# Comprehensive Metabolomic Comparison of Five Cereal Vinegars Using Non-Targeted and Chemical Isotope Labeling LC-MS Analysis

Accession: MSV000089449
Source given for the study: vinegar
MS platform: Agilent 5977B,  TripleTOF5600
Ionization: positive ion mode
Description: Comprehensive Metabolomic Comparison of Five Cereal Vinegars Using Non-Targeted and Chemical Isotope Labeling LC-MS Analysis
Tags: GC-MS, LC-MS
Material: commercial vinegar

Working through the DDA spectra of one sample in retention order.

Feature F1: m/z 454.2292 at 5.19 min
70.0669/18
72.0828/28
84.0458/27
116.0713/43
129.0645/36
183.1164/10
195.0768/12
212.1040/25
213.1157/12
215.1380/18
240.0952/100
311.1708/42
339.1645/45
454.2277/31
Likely formula C20H31N5O7 ([M+H]+, ion C20H32N5O7+). Class: Polypeptides.
Peak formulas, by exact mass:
- m/z 116.0713 C5H10NO2+
- m/z 183.1164 C14H15+
- m/z 195.0768 C9H11N2O3+
- m/z 212.1040 C9H14N3O3+
- m/z 311.1708 C14H23N4O4+
- m/z 339.1645 C15H23N4O5+
- m/z 454.2277 C20H32N5O7+ (precursor)
Candidates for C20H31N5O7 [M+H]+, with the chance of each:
- CC(C)C(NC(=O)C(CCC(N)=O)NC(=O)C1CCC(=O)N1)C(=O)N1CCCC1C(=O)O (in silico): 0.17
- not listed: 0.83

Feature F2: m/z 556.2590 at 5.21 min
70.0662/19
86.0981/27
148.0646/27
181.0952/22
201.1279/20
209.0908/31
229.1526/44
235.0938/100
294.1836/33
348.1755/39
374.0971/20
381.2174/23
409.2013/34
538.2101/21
Likely formula C24H37N5O10 ([M+H]+, ion C24H38N5O10+). Class: Polypeptides.
Peak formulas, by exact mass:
- m/z 70.0662 C4H8N+
- m/z 201.1279 C14H17O+
- m/z 235.0938 C8H15N2O6+
- m/z 374.0971 C12H16N5O9+
- m/z 381.2174 C23H29N2O3+

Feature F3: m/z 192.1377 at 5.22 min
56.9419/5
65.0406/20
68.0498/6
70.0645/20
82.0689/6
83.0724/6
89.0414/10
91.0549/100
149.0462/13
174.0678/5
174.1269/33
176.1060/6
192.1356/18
Likely formula C12H17NO ([M+H]+, ion C12H18NO+).
Peak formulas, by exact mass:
- m/z 68.0498 C4H6N+
- m/z 70.0645 C4H8N+
- m/z 91.0549 C7H7+
- m/z 174.1269 C12H16N+ (loss of H2O)
- m/z 176.1060 C11H14NO+ (loss of CH4)

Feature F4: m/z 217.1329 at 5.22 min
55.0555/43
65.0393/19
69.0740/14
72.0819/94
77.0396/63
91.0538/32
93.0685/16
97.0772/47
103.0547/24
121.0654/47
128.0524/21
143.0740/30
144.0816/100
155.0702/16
Likely formula C13H16N2O ([M+H]+, ion C13H17N2O+).
Peak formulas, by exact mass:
- m/z 55.0555 C4H7+
- m/z 65.0393 C5H5+
- m/z 72.0819 C4H10N+
- m/z 77.0396 C6H5+
- m/z 91.0538 C7H7+
- m/z 97.0772 C5H9N2+
- m/z 103.0547 C8H7+
- m/z 121.0654 C8H9O+ (loss of C5H8N2)
- m/z 144.0816 C10H10N+ (loss of C3H7NO)

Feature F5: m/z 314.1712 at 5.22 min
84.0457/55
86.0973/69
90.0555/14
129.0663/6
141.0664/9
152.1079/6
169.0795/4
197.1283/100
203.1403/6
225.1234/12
Composition C14H24N3O5+; not identified further.
Peak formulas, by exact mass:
- m/z 84.0457 C4H6NO+
- m/z 86.0973 C5H12N+
- m/z 90.0555 C3H8NO2+
- m/z 129.0663 C5H9N2O2+
- m/z 141.0664 C6H9N2O2+
- m/z 152.1079 C9H14NO+
- m/z 197.1283 C10H17N2O2+
- m/z 203.1403 C9H19N2O3+
- m/z 225.1234 C11H17N2O3+ (loss of C3H7NO2)

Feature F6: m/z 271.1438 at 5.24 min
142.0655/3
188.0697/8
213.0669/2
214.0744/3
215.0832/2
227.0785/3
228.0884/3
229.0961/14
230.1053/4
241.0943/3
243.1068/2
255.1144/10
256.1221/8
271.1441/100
Composition C16H19N2O2+; not identified further.
Peak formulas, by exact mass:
- m/z 142.0655 C10H8N+
- m/z 188.0697 C11H10NO2+ (loss of C5H9N)
- m/z 213.0669 C12H9N2O2+ (loss of C4H10)
- m/z 215.0832 C12H11N2O2+ (loss of C4H8)
- m/z 229.0961 C13H13N2O2+ (loss of C3H6)
- m/z 255.1144 C15H15N2O2+ (loss of CH4)
- m/z 271.1441 C16H19N2O2+ (precursor)

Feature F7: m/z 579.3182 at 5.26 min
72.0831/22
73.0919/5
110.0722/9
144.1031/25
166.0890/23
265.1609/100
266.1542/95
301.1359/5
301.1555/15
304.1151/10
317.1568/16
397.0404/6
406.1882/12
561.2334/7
Not annotated.

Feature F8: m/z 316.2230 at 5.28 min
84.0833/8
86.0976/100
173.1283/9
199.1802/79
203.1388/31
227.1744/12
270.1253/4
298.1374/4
Likely formula C15H29N3O4 ([M+H]+, ion C15H30N3O4+). Class: Polypeptides.
Peak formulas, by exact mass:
- m/z 86.0976 C5H12N+
- m/z 173.1283 C8H17N2O2+
- m/z 199.1802 C11H23N2O+
- m/z 203.1388 C9H19N2O3+
- m/z 227.1744 C12H23N2O2+ (loss of C3H7NO2)
Candidates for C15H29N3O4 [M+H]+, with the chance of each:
- Ile-Ile-Ala, CCC(C)C(N)C(=O)NC(C(=O)NC(C)C(=O)O)C(C)CC: 0.04
- Leu-Leu-Ala, CC(C)CC(N)C(=O)NC(CC(C)C)C(=O)NC(C)C(=O)O: 0.04
- Ile-Leu-Ala, CCC(C)C(N)C(=O)NC(CC(C)C)C(=O)NC(C)C(=O)O: 0.04
- Leu-Ile-Ala, CCC(C)C(NC(=O)C(N)CC(C)C)C(=O)NC(C)C(=O)O: 0.04
- not listed: 0.84

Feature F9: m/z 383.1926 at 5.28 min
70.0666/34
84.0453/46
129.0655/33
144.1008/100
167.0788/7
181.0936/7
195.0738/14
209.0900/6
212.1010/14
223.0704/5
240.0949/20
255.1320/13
Likely formula C17H26N4O6 ([M+H]+, ion C17H27N4O6+). Class: Carboxylic acids and derivatives.
Peak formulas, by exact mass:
- m/z 84.0453 C4H6NO+
- m/z 129.0655 C5H9N2O2+
- m/z 181.0936 C4H13N4O4+
- m/z 223.0704 C10H11N2O4+
- m/z 255.1320 C7H19N4O6+
Candidates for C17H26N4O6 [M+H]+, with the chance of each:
- CCOC(=O)C1CCCN1C(=O)C(CCC(N)=O)NC(=O)C1CCC(=O)N1 (in silico): 0.21
- not listed: 0.79

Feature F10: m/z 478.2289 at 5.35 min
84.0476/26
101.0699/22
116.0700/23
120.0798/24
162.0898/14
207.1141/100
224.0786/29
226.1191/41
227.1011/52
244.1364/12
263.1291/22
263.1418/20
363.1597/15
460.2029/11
Likely formula C22H31N5O7 ([M+H]+, ion C22H32N5O7+). Class: Polypeptides.
Peak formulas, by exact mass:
- m/z 116.0700 C5H10NO2+
- m/z 120.0798 C8H10N+
- m/z 207.1141 C11H15N2O2+
- m/z 224.0786 C8H10N5O3+
- m/z 226.1191 C10H16N3O3+
- m/z 263.1291 C15H19O4+
Candidates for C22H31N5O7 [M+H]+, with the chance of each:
- NC(=O)CCC(NC(=O)C(Cc1ccccc1)NC(=O)C(N)CO)C(=O)N1CCCC1C(=O)O (in silico): 0.11
- not listed: 0.89

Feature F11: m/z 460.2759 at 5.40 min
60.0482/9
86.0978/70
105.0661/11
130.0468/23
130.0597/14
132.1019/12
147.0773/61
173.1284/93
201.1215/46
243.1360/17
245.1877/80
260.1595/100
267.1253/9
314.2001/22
Likely formula C20H37N5O7 ([M+H]+, ion C20H38N5O7+).
Peak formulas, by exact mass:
- m/z 86.0978 C5H12N+
- m/z 105.0661 C3H9N2O2+
- m/z 132.1019 C6H14NO2+
- m/z 147.0773 C5H11N2O3+
- m/z 173.1284 C8H17N2O2+
- m/z 245.1877 C12H25N2O3+
- m/z 260.1595 C11H22N3O4+

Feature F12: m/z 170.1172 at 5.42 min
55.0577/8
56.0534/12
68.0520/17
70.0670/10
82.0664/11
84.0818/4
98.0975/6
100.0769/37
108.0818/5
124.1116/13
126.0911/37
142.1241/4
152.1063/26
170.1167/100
Composition C9H16NO2+; not identified further.
Peak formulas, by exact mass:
- m/z 82.0664 C5H8N+ (loss of C4H8O2)
- m/z 84.0818 C5H10N+ (loss of C4H6O2)
- m/z 98.0975 C6H12N+ (loss of C3H4O2)
- m/z 100.0769 C5H10NO+ (loss of C4H6O)
- m/z 108.0818 C7H10N+ (loss of C2H6O2)
- m/z 124.1116 C8H14N+ (loss of CH2O2)
- m/z 126.0911 C7H12NO+ (loss of C2H4O)
- m/z 152.1063 C9H14NO+ (loss of H2O)
- m/z 170.1167 C9H16NO2+ (precursor)

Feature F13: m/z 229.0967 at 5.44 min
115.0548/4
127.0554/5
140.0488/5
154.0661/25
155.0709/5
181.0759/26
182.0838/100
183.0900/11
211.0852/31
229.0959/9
Likely formula C13H12N2O2 ([M+H]+, ion C13H13N2O2+).
Peak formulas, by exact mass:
- m/z 115.0548 C9H7+
- m/z 127.0554 C10H7+
- m/z 140.0488 C10H6N+ (loss of C3H7NO2)
- m/z 154.0661 C11H8N+ (loss of C2H5NO2)
- m/z 181.0759 C12H9N2+ (loss of CH4O2)
- m/z 211.0852 C13H11N2O+ (loss of H2O)
- m/z 229.0959 C13H13N2O2+ (precursor)
Candidates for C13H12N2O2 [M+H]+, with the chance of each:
- 1-(9H-pyrido[3,4-b]indol-1-yl)ethane-1,2-diol, OCC(O)c1nccc2c1[nH]c1ccccc12: 0.48
- [1-(hydroxymethyl)-9H-pyrido[3,4-b]indol-3-yl]methanol, OCc1cc2c([nH]c3ccccc32)c(CO)n1: 0.06
- [6-(hydroxymethyl)-1H-benzo[f]benzimidazol-7-yl]methanol, OCc1cc2cc3nc[nH]c3cc2cc1CO: 0.05
- not listed: 0.41

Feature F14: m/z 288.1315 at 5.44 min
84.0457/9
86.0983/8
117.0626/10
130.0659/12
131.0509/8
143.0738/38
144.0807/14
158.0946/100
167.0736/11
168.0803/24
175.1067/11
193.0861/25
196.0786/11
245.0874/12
Composition C15H18N3O3+; not identified further. Class: Carboxylic acids and derivatives.
Peak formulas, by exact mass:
- m/z 84.0457 C4H6NO+
- m/z 130.0659 C9H8N+
- m/z 144.0807 C10H10N+
- m/z 168.0803 C12H10N+
- m/z 193.0861 C11H13O3+ (loss of C4H5N3)

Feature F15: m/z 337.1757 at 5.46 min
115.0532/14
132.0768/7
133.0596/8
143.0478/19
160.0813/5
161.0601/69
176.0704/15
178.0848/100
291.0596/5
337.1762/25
Likely formula C17H24N2O5 ([M+H]+, ion C17H25N2O5+). Class: Carboxylic acids and derivatives.
Peak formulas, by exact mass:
- m/z 115.0532 C9H7+
- m/z 133.0596 C4H9N2O3+
- m/z 161.0601 C10H9O2+
- m/z 176.0704 C10H10NO2+
- m/z 337.1762 C17H25N2O5+ (precursor)
Candidates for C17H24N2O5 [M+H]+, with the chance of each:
- CCC(C)C(NC(=O)C1Cc2cc(O)c(O)cc2C(C)N1)C(=O)O (in silico): 0.07
- CC(C)CC(NC(=O)C1Cc2cc(O)c(O)cc2C(C)N1)C(=O)O (in silico): 0.03
- not listed: 0.90

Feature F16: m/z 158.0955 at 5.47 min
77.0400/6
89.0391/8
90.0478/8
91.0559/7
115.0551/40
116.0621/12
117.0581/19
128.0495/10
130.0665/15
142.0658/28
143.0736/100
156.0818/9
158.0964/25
Composition C11H12N+; not identified further. May be an in-source fragment.
Peak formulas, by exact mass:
- m/z 89.0391 C7H5+ (loss of C4H7N)
- m/z 115.0551 C9H7+ (loss of C2H5N)
- m/z 128.0495 C9H6N+ (loss of C2H6)
- m/z 130.0665 C9H8N+ (loss of C2H4)
- m/z 142.0658 C10H8N+ (loss of CH4)
- m/z 158.0964 C11H12N+ (precursor)

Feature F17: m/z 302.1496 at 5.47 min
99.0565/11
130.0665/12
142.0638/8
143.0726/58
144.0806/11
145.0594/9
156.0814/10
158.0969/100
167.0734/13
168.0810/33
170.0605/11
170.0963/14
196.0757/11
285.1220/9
Likely formula C16H19N3O3 ([M+H]+, ion C16H20N3O3+).
Peak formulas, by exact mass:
- m/z 99.0565 C4H7N2O+
- m/z 130.0665 C9H8N+
- m/z 144.0806 C10H10N+
- m/z 156.0814 C11H10N+
- m/z 158.0969 C11H12N+
- m/z 168.0810 C12H10N+
- m/z 170.0605 C11H8NO+
- m/z 170.0963 C12H12N+
- m/z 196.0757 C13H10NO+
- m/z 285.1220 C16H17N2O3+ (loss of NH3)
Candidates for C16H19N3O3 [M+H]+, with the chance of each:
- CC(NC(=O)C1Cc2c([nH]c3ccccc23)C(C)N1)C(=O)O (in silico): 0.19
- not listed: 0.81

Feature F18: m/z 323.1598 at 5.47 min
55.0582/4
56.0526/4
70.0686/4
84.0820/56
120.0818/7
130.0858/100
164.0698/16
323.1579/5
Likely formula C16H22N2O5 ([M+H]+, ion C16H23N2O5+). Class: Carboxylic acids and derivatives.
Peak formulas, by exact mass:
- m/z 84.0820 C5H10N+
- m/z 120.0818 C8H10N+
- m/z 130.0858 C6H12NO2+
- m/z 164.0698 C9H10NO2+
- m/z 323.1579 C16H23N2O5+ (precursor)
Candidates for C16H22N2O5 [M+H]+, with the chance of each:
- CC(C)C(NCC(=O)O)C(=O)NC(Cc1ccccc1)C(=O)O (in silico): 0.14
- CC(C)C(NCC(=O)NC(Cc1ccccc1)C(=O)O)C(=O)O (in silico): 0.03
- not listed: 0.83

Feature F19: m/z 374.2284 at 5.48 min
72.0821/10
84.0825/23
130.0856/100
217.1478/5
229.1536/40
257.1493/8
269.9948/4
Likely formula C17H31N3O6 ([M+H]+, ion C17H32N3O6+).
Peak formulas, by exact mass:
- m/z 72.0821 C4H10N+
- m/z 130.0856 C6H12NO2+
- m/z 229.1536 C11H21N2O3+
- m/z 257.1493 C12H21N2O4+
Candidates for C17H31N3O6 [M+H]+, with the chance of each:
- COC(=O)NC(C(=O)NC(C(=O)NC(C(=O)O)C(C)C)C(C)C)C(C)C: 0.39
- not listed: 0.61

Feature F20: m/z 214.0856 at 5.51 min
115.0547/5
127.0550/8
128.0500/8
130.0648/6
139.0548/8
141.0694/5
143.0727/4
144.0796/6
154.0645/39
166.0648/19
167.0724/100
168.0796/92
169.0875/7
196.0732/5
Composition C13H12NO2+; not identified further.
Peak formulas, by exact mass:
- m/z 115.0547 C9H7+ (loss of C4H5NO2)
- m/z 127.0550 C10H7+ (loss of C3H5NO2)
- m/z 128.0500 C9H6N+ (loss of C4H6O2)
- m/z 130.0648 C9H8N+ (loss of C4H4O2)
- m/z 139.0548 C11H7+ (loss of C2H5NO2)
- m/z 141.0694 C11H9+ (loss of C2H3NO2)
- m/z 144.0796 C10H10N+ (loss of C3H2O2)
- m/z 154.0645 C11H8N+ (loss of C2H4O2)
- m/z 166.0648 C12H8N+ (loss of CH4O2)
- m/z 168.0796 C12H10N+ (loss of CH2O2)
